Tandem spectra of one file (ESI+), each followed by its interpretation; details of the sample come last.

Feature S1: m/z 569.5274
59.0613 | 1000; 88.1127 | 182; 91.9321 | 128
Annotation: Ion formula C34H69N2O4+; adduct and structure open. Another ion of the same compound would help confirm this. (p = 0.95). tR 18.7 min.
Assigned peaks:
  59.0613 C2H7N2+
  88.1127 C5H14N+

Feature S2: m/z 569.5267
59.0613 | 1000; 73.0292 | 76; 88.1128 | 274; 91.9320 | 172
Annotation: Ion formula C34H69N2O4+; adduct and structure open. Another ion of the same compound would help confirm this. (p = 0.90). tR 17.8 min.
Assigned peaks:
  59.0613 C2H7N2+
  73.0292 C3H5O2+
  88.1128 C5H14N+

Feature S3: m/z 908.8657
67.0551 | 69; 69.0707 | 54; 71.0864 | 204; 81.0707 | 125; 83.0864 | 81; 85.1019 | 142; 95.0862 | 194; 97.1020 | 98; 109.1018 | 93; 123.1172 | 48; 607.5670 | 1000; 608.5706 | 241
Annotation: Level 3: TG 54:0 | C57H110O6 | [M+NH4]+. tR 17.8 min.
Assigned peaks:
  67.0551 C5H7+
  69.0707 C5H9+
  71.0864 C5H11+
  81.0707 C6H9+
  83.0864 C6H11+
  85.1019 C6H13+
  95.0862 C7H11+
  97.1020 C7H13+
  109.1018 C8H13+
  123.1172 C9H15+
  607.5670 C39H75O4+

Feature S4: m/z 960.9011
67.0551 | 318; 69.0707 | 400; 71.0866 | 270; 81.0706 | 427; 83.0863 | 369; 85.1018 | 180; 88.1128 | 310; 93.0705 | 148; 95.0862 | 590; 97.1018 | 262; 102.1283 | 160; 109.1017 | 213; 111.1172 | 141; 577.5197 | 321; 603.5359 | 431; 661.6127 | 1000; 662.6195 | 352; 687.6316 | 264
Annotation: Ion formula C61H118NO6+; adduct and structure open. Likely class: Glycerolipids. (p = 1.00). tR 17.6 min.
Assigned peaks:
  67.0551 C5H7+
  69.0707 C5H9+
  71.0866 C5H11+
  81.0706 C6H9+
  83.0863 C6H11+
  85.1018 C6H13+
  93.0705 C7H9+
  95.0862 C7H11+
  97.1018 C7H13+
  109.1017 C8H13+
  111.1172 C8H15+
  577.5197 C37H69O4+
  603.5359 C39H71O4+
  661.6127 C43H81O4+
  687.6316 C45H83O4+

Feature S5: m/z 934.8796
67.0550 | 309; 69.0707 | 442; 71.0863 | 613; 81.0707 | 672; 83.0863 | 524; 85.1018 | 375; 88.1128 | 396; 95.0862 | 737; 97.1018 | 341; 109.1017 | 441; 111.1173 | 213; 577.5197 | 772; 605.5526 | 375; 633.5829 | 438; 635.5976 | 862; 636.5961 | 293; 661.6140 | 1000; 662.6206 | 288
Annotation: Ion formula C59H116NO6+; adduct and structure open. (p = 0.99). tR 17.7 min.
Assigned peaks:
  67.0550 C5H7+
  69.0707 C5H9+
  71.0863 C5H11+
  81.0707 C6H9+
  83.0863 C6H11+
  85.1018 C6H13+
  95.0862 C7H11+
  97.1018 C7H13+
  109.1017 C8H13+
  111.1173 C8H15+
  577.5197 C37H69O4+
  605.5526 C39H73O4+
  633.5829 C41H77O4+
  635.5976 C41H79O4+
  636.5961 C40H78NO4+
  661.6140 C43H81O4+

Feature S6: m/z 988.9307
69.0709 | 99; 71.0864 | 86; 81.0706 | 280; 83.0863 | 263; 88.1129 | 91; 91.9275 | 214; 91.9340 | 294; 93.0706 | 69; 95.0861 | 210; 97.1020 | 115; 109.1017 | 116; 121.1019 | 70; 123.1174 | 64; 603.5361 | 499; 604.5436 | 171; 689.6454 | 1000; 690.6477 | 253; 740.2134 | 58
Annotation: Ion formula C63H122NO6+; adduct and structure open. (p = 0.99). tR 17.9 min.
Assigned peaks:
  69.0709 C5H9+
  71.0864 C5H11+
  81.0706 C6H9+
  83.0863 C6H11+
  93.0706 C7H9+
  95.0861 C7H11+
  97.1020 C7H13+
  109.1017 C8H13+
  121.1019 C9H13+
  123.1174 C9H15+
  603.5361 C39H71O4+
  604.5436 C39H72O4+•
  689.6454 C45H85O4+

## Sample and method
Sample origin: Homo sapiens
MS platform: Q-Exactive
Preparation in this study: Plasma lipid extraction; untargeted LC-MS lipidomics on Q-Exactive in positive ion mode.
Method: positive mode LC-MS, Q-Exactive
Clinical group: normal control
Material: plasma
Data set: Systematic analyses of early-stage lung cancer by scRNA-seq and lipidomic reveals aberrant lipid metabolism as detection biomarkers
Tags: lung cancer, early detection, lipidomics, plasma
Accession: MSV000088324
